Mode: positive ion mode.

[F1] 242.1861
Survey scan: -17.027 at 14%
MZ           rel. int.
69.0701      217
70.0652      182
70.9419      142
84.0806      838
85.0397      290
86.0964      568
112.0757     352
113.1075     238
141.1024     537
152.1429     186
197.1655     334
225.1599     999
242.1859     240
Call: Likely formula C12H23N3O2 ([M+H]+, ion C12H24N3O2+). Retention time: 13.8 min. CE 50.
Chance of each structure for C12H23N3O2 [M+H]+: 3-(4-aminobutyl)-6-(2-methylpropyl)piperazine-2,5-dione, CC(C)CC1NC(=O)C(CCCCN)NC1=O, p=0.34 | 3-(4-aminobutyl)-6-[(2S)-butan-2-yl]piperazine-2,5-dione, CCC(C)C1NC(=O)C(CCCCN)NC1=O (in silico), p=0.12 | other, p=0.54
Annotated peaks: 69.0701 C5H9+ | 70.0652 C4H8N+ | 84.0806 C5H10N+ | 85.0397 C3H5N2O+ | 86.0964 C5H12N+ | 112.0757 C6H10NO+ | 113.1075 C6H13N2+ | 141.1024 C7H13N2O+ | 152.1429 C10H18N+ (C2H6N2O2 lost) | 197.1655 C11H21N2O+ (CH3NO lost) | 225.1599 C12H21N2O2+ (NH3 lost) | 242.1859 C12H24N3O2+ precursor

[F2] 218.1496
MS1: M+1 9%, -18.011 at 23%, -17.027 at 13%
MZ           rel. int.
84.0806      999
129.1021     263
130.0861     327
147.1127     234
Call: Composition C9H20N3O3+; not identified further. Class: Carboxylic acids and derivatives. Retention time: 13.8 min. CE 50.
Annotated peaks: 84.0806 C5H10N+ | 129.1021 C6H13N2O+ (C3H7NO2 lost) | 130.0861 C6H12NO2+ (C3H8N2O lost) | 147.1127 C6H15N2O2+ (C3H5NO lost)

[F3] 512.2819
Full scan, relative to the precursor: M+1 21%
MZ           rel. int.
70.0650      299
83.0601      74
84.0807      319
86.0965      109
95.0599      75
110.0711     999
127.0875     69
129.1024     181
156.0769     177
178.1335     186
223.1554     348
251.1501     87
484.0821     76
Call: Likely formula C22H37N7O7 ([M+H]+, ion C22H38N7O7+). Class: Polypeptides. Retention time: 13.8 min. CE 50.
Chance of each structure for C22H37N7O7 [M+H]+: CCC(C)C(NC(=O)C(N)Cc1cnc[nH]1)C(=O)NC(CCCCN)C(=O)NC(CC(=O)O)C(=O)O (in silico), p=0.06 | CC(C)CC(NC(=O)C(N)Cc1cnc[nH]1)C(=O)NC(CCCCN)C(=O)NC(CC(=O)O)C(=O)O (in silico), p=0.04 | other, p=0.90
Annotated peaks: 70.0650 C4H8N+ | 83.0601 C4H7N2+ | 84.0807 C5H10N+ | 86.0965 C5H12N+ | 95.0599 C5H7N2+ | 110.0711 C5H8N3+ | 129.1024 C6H13N2O+ | 156.0769 C6H10N3O2+ | 178.1335 C10H16N3+ | 223.1554 C11H19N4O+ | 251.1501 C12H19N4O2+

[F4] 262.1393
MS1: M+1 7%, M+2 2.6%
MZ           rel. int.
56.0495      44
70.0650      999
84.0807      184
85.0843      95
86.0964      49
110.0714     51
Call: Likely formula C10H19N3O5 ([M+H]+, ion C10H20N3O5+). Retention time: 13.8 min. CE 50.
Chance of each structure for C10H19N3O5 [M+H]+: N5-((S)-4-Amino-1-carboxybutyl)-glutamine, NCCCC(NC(=O)CCC(N)C(=O)O)C(=O)O, p=0.06 | NC(CCCNC(=O)CCC(N)C(=O)O)C(=O)O, p=0.04 | other, p=0.90
Annotated peaks: 56.0495 C3H6N+ | 70.0650 C4H8N+ | 84.0807 C5H10N+ | 86.0964 C5H12N+ | 110.0714 C5H8N3+

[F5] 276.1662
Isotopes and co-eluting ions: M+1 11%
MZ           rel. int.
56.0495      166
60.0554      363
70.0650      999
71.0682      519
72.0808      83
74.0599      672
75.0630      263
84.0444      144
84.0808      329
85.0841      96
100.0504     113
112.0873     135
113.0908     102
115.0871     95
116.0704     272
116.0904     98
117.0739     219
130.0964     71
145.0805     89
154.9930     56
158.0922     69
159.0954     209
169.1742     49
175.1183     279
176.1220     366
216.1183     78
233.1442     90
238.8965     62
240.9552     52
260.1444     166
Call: Likely formula C10H21N5O4 ([M+H]+, ion C10H22N5O4+). Class: Carboxylic acids and derivatives. Retention time: 13.8 min. CE 50.
Annotated peaks: 56.0495 C3H6N+ | 70.0650 C4H8N+ | 72.0808 C4H10N+ | 74.0599 C3H8NO+ | 84.0444 C4H6NO+ | 84.0808 C5H10N+ | 100.0504 C3H6N3O+ | 112.0873 C5H10N3+ | 115.0871 C5H11N2O+ | 116.0704 C5H10NO2+ | 130.0964 C5H12N3O+ | 158.0922 C6H12N3O2+ | 175.1183 C6H15N4O2+

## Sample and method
Organism: Escherichia coli
Mass spectrometer: Thermo Orbitrap Exploris 240
Sample metadata: strain: clinical isolate; material: culture supernatant; treatment: untreated growth control; time: 2 h; sample source: E coli bacteria medium supernatant; timepoint: 2h
Project: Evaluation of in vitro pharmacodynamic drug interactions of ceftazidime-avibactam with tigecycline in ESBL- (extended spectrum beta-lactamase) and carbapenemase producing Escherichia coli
